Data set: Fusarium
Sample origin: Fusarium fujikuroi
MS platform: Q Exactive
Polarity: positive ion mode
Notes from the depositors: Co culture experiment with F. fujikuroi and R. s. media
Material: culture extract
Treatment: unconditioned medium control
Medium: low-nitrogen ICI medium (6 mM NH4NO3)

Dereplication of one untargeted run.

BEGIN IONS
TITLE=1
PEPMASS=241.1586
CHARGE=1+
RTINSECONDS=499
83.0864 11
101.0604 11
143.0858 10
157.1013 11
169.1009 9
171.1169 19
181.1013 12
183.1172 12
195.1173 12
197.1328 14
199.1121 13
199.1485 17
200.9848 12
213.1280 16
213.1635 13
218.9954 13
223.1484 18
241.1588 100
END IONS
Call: Ion formula C17H21O+; adduct and structure open.
Fragment ions: m/z 241.1588 C17H21O+ (precursor); m/z 223.1484 C17H19+ (H2O lost); m/z 213.1635 C16H21+ (CO lost); m/z 213.1280 C15H17O+ (C2H4 lost); m/z 199.1485 C15H19+ (C2H2O lost); m/z 199.1121 C14H15O+ (C3H6 lost); m/z 197.1328 C15H17+ (C2H4O lost); m/z 195.1173 C15H15+ (C2H6O lost); m/z 183.1172 C14H15+ (C3H6O lost); m/z 181.1013 C14H13+ (C3H8O lost); m/z 171.1169 C13H15+ (C4H6O lost); m/z 169.1009 C13H13+ (C4H8O lost); m/z 157.1013 C12H13+ (C5H8O lost); m/z 143.0858 C11H11+ (C6H10O lost); m/z 83.0864 C6H11+

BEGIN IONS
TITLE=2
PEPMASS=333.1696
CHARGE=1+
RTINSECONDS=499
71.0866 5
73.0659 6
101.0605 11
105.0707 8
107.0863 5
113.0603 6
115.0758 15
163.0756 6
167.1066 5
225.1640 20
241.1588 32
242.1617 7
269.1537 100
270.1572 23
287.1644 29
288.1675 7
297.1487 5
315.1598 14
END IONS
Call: Ion formula C19H25O5+; adduct and structure open. Class: Prenol lipids.
Fragment ions: m/z 315.1598 C19H23O4+ (H2O lost); m/z 297.1487 C19H21O3+ (2 H2O lost); m/z 287.1644 C18H23O3+ (CH2O2 lost); m/z 269.1537 C18H21O2+ (CH2O2 + H2O lost); m/z 241.1588 C17H21O+ (C2H4O4 lost); m/z 225.1640 C17H21+; m/z 167.1066 C10H15O2+; m/z 163.0756 C10H11O2+; m/z 115.0758 C6H11O2+; m/z 113.0603 C6H9O2+; m/z 107.0863 C8H11+; m/z 105.0707 C8H9+; m/z 101.0605 C5H9O2+; m/z 73.0659 C4H9O+; m/z 71.0866 C5H11+

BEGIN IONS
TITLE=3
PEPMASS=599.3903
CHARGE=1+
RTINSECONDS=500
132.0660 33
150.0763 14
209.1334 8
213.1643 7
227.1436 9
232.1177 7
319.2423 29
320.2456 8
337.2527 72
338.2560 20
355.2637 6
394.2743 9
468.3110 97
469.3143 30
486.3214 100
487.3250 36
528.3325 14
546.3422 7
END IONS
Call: C31H55N2O9+; most likely C31H51NO9 as [M+NH4]+. No structure assigned. Class: Steroids and steroid derivatives.
Candidates for C31H51NO9 [M+NH4]+, with the chance of each: CC(=O)OC1CCC2(C)C(C1)CC(O)C1C2CC(O)C2(C)C(C(C)CCC(=O)NCC(=O)OCC(O)CO)CCC12 (in silico) (0.06); CC(=O)OC1CC2CC(O)CCC2(C)C2CC(O)C3(C)C(C(C)CCC(=O)NCC(=O)OCC(O)CO)CCC3C12 (in silico) (0.05); other (0.89)
Fragment ions: m/z 546.3422 C31H48NO7+ (2 H2O + NH3 lost); m/z 528.3325 C31H46NO6+ (H9NO3 lost); m/z 486.3214 C29H44NO5+; m/z 468.3110 C29H42NO4+; m/z 319.2423 C24H31+; m/z 232.1177 C10H18NO5+; m/z 227.1436 C16H19O+; m/z 213.1643 C16H21+; m/z 209.1334 C16H17+; m/z 150.0763 C5H12NO4+; m/z 132.0660 C5H10NO3+

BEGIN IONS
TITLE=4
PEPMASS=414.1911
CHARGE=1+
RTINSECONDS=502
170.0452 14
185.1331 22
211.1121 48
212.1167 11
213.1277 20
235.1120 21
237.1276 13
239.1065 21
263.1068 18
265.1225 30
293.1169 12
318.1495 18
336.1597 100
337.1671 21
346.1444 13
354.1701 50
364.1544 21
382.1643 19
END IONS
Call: Ion formula C23H28NO6+; adduct and structure open.
Fragment ions: m/z 382.1643 C22H24NO5+ (CH4O lost); m/z 364.1544 C22H22NO4+ (CH6O2 lost); m/z 354.1701 C21H24NO4+ (C2H4O2 lost); m/z 346.1444 C22H20NO3+ (CH8O3 lost); m/z 337.1671 C18H25O6+ (C5H3N lost); m/z 336.1597 C21H22NO3+ (C2H6O3 lost); m/z 318.1495 C21H20NO2+ (C2H8O4 lost); m/z 293.1169 C19H17O3+; m/z 265.1225 C18H17O2+; m/z 263.1068 C18H15O2+; m/z 239.1065 C16H15O2+; m/z 237.1276 C17H17O+; m/z 235.1120 C17H15O+; m/z 213.1277 C15H17O+; m/z 211.1121 C15H15O+; m/z 185.1331 C14H17+; m/z 170.0452 C7H8NO4+

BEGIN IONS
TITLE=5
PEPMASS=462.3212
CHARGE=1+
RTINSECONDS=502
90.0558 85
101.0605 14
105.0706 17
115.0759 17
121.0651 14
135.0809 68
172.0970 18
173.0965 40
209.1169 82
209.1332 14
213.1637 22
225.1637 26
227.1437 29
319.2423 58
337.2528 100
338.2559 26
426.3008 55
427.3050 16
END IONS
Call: Ion formula C27H44NO5+; adduct and structure open. Class: Steroids and steroid derivatives.
Fragment ions: m/z 426.3008 C27H40NO3+ (2 H2O lost); m/z 337.2528 C24H33O+; m/z 319.2423 C24H31+; m/z 227.1437 C16H19O+; m/z 225.1637 C17H21+; m/z 213.1637 C16H21+; m/z 209.1332 C16H17+; m/z 209.1169 C12H17O3+; m/z 173.0965 C12H13O+; m/z 172.0970 C8H14NO3+; m/z 135.0809 C9H11O+; m/z 121.0651 C8H9O+; m/z 115.0759 C6H11O2+; m/z 105.0706 C8H9+; m/z 101.0605 C5H9O2+; m/z 90.0558 C3H8NO2+

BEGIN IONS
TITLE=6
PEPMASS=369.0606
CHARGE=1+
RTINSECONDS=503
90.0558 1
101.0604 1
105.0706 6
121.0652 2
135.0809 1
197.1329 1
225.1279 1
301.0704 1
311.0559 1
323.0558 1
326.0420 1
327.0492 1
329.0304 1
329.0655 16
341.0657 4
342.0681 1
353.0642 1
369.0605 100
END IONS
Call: Tentative composition C19H13O8+.
Fragment ions: m/z 369.0605 C19H13O8+ (precursor); m/z 341.0657 C18H13O7+ (CO lost); m/z 329.0304 C16H9O8+ (C3H4 lost); m/z 323.0558 C18H11O6+ (CH2O2 lost); m/z 311.0559 C17H11O6+ (C2H2O2 lost)

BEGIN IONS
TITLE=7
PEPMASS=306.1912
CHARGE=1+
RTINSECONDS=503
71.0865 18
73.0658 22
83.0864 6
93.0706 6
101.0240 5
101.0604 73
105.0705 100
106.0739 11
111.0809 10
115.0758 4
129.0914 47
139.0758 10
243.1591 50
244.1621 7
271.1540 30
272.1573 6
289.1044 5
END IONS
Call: C14H28NO6+; most likely C14H24O6 as [M+NH4]+. No structure assigned.
Fragment ions: m/z 271.1540 C14H23O5+ (H2O + NH3 lost); m/z 243.1591 C13H23O4+ (CH5NO2 lost); m/z 139.0758 C8H11O2+; m/z 129.0914 C7H13O2+; m/z 115.0758 C6H11O2+; m/z 111.0809 C7H11O+; m/z 105.0705 C8H9+; m/z 101.0604 C5H9O2+; m/z 101.0240 C4H5O3+; m/z 93.0706 C7H9+; m/z 83.0864 C6H11+; m/z 73.0658 C4H9O+; m/z 71.0865 C5H11+

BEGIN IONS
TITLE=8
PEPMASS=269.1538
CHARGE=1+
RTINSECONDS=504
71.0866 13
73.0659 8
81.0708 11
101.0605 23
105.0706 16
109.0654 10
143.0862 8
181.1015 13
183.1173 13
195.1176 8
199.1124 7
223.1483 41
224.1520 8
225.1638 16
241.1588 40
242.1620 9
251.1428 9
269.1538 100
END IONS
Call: Ion formula C18H21O2+; adduct and structure open.
Fragment ions: m/z 269.1538 C18H21O2+ (precursor); m/z 251.1428 C18H19O+ (H2O lost); m/z 241.1588 C17H21O+ (CO lost); m/z 225.1638 C17H21+ (CO2 lost); m/z 223.1483 C17H19+ (CH2O2 lost); m/z 199.1124 C14H15O+ (C4H6O lost); m/z 195.1176 C15H15+ (C3H6O2 lost); m/z 183.1173 C14H15+ (C4H6O2 lost); m/z 181.1015 C14H13+ (C4H8O2 lost); m/z 143.0862 C11H11+; m/z 109.0654 C7H9O+; m/z 105.0706 C8H9+; m/z 101.0605 C5H9O2+; m/z 81.0708 C6H9+; m/z 73.0659 C4H9O+; m/z 71.0866 C5H11+

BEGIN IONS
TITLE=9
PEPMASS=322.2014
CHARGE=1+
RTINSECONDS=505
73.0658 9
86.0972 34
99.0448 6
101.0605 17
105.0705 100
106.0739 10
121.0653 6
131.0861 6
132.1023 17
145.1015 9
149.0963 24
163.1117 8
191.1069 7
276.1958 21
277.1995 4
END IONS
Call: Ion formula C18H28NO4+; adduct and structure open.
Fragment ions: m/z 276.1958 C17H26NO2+ (CH2O2 lost); m/z 191.1069 C12H15O2+; m/z 163.1117 C11H15O+; m/z 149.0963 C10H13O+; m/z 145.1015 C11H13+; m/z 132.1023 C6H14NO2+; m/z 131.0861 C10H11+; m/z 121.0653 C8H9O+; m/z 105.0705 C8H9+; m/z 101.0605 C5H9O2+; m/z 99.0448 C5H7O2+; m/z 86.0972 C5H12N+; m/z 73.0658 C4H9O+

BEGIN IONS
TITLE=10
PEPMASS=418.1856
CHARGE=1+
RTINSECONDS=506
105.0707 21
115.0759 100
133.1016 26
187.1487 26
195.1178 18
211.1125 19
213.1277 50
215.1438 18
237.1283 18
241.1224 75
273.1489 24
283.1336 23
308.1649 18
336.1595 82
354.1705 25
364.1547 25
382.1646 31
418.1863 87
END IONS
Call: C22H28NO7+; most likely C22H27NO7 as [M+H]+. No structure assigned.
Fragment ions: m/z 418.1863 C22H28NO7+ (precursor); m/z 382.1646 C22H24NO5+ (2 H2O lost); m/z 364.1547 C22H22NO4+ (3 H2O lost); m/z 354.1705 C21H24NO4+ (CH2O2 + H2O lost); m/z 336.1595 C21H22NO3+ (CH6O4 lost); m/z 308.1649 C20H22NO2+; m/z 283.1336 C18H19O3+; m/z 273.1489 C17H21O3+; m/z 241.1224 C16H17O2+; m/z 237.1283 C17H17O+; m/z 215.1438 C15H19O+; m/z 213.1277 C15H17O+; m/z 211.1125 C15H15O+; m/z 195.1178 C15H15+; m/z 187.1487 C14H19+; m/z 133.1016 C10H13+; m/z 115.0759 C6H11O2+; m/z 105.0707 C8H9+

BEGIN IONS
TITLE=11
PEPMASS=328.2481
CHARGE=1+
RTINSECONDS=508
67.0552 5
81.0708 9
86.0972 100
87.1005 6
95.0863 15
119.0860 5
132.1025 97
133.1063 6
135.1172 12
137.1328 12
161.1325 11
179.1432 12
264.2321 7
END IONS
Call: C18H34NO4+; most likely C18H33NO4 as [M+H]+. No structure assigned. Class: Carboxylic acids and derivatives.
Fragment ions: m/z 264.2321 C17H30NO+ (CH2O2 + H2O lost); m/z 179.1432 C12H19O+; m/z 161.1325 C12H17+; m/z 137.1328 C10H17+; m/z 135.1172 C10H15+; m/z 132.1025 C6H14NO2+; m/z 119.0860 C9H11+; m/z 95.0863 C7H11+; m/z 86.0972 C5H12N+; m/z 81.0708 C6H9+; m/z 67.0552 C5H7+

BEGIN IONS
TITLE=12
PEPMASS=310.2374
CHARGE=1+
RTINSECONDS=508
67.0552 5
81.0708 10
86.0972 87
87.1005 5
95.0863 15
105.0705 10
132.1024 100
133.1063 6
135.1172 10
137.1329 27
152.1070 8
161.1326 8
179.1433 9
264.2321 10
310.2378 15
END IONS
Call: Ion formula C18H32NO3+; adduct and structure open. Class: Carboxylic acids and derivatives.
Fragment ions: m/z 310.2378 C18H32NO3+ (precursor); m/z 264.2321 C17H30NO+ (CH2O2 lost); m/z 179.1433 C12H19O+; m/z 161.1326 C12H17+; m/z 152.1070 C9H14NO+; m/z 137.1329 C10H17+; m/z 135.1172 C10H15+; m/z 132.1024 C6H14NO2+; m/z 105.0705 C8H9+; m/z 95.0863 C7H11+; m/z 86.0972 C5H12N+; m/z 81.0708 C6H9+; m/z 67.0552 C5H7+

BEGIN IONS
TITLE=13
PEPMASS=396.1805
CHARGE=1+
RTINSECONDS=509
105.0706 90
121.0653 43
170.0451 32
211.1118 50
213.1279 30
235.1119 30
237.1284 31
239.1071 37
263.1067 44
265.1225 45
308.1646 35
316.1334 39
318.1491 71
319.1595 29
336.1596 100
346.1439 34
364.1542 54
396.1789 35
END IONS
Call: Ion formula C23H26NO5+; adduct and structure open.
Fragment ions: m/z 396.1789 C23H26NO5+ (precursor); m/z 364.1542 C22H22NO4+ (CH4O lost); m/z 346.1439 C22H20NO3+ (CH6O2 lost); m/z 336.1596 C21H22NO3+ (C2H4O2 lost); m/z 318.1491 C21H20NO2+ (C2H6O3 lost); m/z 316.1334 C21H18NO2+ (C2H8O3 lost); m/z 308.1646 C20H22NO2+ (C3H4O3 lost); m/z 265.1225 C18H17O2+; m/z 263.1067 C18H15O2+; m/z 239.1071 C16H15O2+; m/z 237.1284 C17H17O+; m/z 235.1119 C17H15O+; m/z 213.1279 C15H17O+; m/z 211.1118 C15H15O+; m/z 170.0451 C7H8NO4+; m/z 121.0653 C8H9O+; m/z 105.0706 C8H9+

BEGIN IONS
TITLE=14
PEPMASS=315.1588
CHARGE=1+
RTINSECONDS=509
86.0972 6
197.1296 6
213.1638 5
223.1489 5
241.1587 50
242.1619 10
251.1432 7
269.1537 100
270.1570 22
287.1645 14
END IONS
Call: Ion formula C19H23O4+; adduct and structure open.
Fragment ions: m/z 287.1645 C18H23O3+ (CO lost); m/z 269.1537 C18H21O2+ (CH2O2 lost); m/z 251.1432 C18H19O+ (CH2O2 + H2O lost); m/z 241.1587 C17H21O+ (C2H2O3 lost); m/z 223.1489 C17H19+ (C2H4O4 lost); m/z 213.1638 C16H21+

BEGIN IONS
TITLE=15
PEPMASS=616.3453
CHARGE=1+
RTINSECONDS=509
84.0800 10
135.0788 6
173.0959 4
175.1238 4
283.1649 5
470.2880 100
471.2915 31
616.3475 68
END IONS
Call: C32H51NNaO9+; most likely C32H51NO9 as [M+Na]+. No structure assigned.
Fragment ions: m/z 616.3475 C32H51NNaO9+ (precursor); m/z 470.2880 C26H41NNaO5+; m/z 173.0959 C12H13O+; m/z 135.0788 C7H12NaO+

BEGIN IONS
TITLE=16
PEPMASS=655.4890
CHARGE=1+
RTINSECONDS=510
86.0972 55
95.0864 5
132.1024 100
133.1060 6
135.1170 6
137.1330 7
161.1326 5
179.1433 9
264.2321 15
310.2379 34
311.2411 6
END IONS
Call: Ion formula C36H67N2O8+; adduct and structure open. Class: Carboxylic acids and derivatives. This ion alone may not settle the call.
Fragment ions: m/z 310.2379 C18H32NO3+; m/z 264.2321 C17H30NO+; m/z 179.1433 C12H19O+; m/z 161.1326 C12H17+; m/z 137.1330 C10H17+; m/z 135.1170 C10H15+; m/z 132.1024 C6H14NO2+; m/z 95.0864 C7H11+; m/z 86.0972 C5H12N+

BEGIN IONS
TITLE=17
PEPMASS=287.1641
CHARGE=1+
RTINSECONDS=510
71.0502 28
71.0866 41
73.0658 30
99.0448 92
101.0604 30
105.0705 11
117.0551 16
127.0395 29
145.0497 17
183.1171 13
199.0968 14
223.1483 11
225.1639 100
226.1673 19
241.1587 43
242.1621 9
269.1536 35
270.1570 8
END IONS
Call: Ion formula C18H23O3+; adduct and structure open.
Fragment ions: m/z 269.1536 C18H21O2+ (H2O lost); m/z 241.1587 C17H21O+ (CH2O2 lost); m/z 225.1639 C17H21+ (CH2O3 lost); m/z 223.1483 C17H19+ (CH2O2 + H2O lost); m/z 183.1171 C14H15+; m/z 127.0395 C6H7O3+; m/z 117.0551 C5H9O3+; m/z 105.0705 C8H9+; m/z 101.0604 C5H9O2+; m/z 99.0448 C5H7O2+; m/z 73.0658 C4H9O+; m/z 71.0866 C5H11+; m/z 71.0502 C4H7O+

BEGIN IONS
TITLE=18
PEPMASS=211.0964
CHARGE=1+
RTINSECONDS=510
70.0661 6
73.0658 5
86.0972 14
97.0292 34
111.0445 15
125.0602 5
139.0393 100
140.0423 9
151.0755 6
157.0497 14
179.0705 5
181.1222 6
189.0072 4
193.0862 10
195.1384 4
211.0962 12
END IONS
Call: Formula only (level 4): C11H14O4, [M+H]+.
Fragment ions: m/z 211.0962 C11H15O4+ (precursor); m/z 193.0862 C11H13O3+ (H2O lost); m/z 179.0705 C10H11O3+ (CH4O lost); m/z 157.0497 C7H9O4+ (C4H6 lost); m/z 151.0755 C9H11O2+ (C2H4O2 lost); m/z 139.0393 C7H7O3+ (C4H8O lost); m/z 125.0602 C7H9O2+ (C4H6O2 lost); m/z 111.0445 C6H7O2+; m/z 97.0292 C5H5O2+; m/z 73.0658 C4H9O+

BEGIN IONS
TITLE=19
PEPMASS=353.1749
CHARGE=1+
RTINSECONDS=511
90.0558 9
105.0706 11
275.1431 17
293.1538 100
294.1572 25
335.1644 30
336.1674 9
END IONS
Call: The ion is best explained as C22H25O4+.
Fragment ions: m/z 335.1644 C22H23O3+ (H2O lost); m/z 293.1538 C20H21O2+ (C2H4O2 lost); m/z 275.1431 C20H19O+ (C2H6O3 lost); m/z 105.0706 C8H9+

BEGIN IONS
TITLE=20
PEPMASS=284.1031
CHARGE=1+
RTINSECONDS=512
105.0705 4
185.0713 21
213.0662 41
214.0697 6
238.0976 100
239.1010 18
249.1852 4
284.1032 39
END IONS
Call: C15H14N3O3+; most likely C15H13N3O3 as [M+H]+. No structure assigned.
Candidates for C15H13N3O3 [M+H]+, with the chance of each: 2-(9H-pyrido[3,4-b]indole-3-carbonylamino)propanoic acid, CC(NC(=O)c1cc2c(cn1)[nH]c1ccccc12)C(=O)O (0.29); CC(NC(=O)c1nccc2c1[nH]c1ccccc12)C(=O)O (in silico) (0.15); other (0.56)
Fragment ions: m/z 284.1032 C15H14N3O3+ (precursor); m/z 238.0976 C14H12N3O+ (CH2O2 lost); m/z 213.0662 C12H9N2O2+ (C3H5NO lost); m/z 185.0713 C11H9N2O+ (C4H5NO2 lost); m/z 105.0705 C8H9+
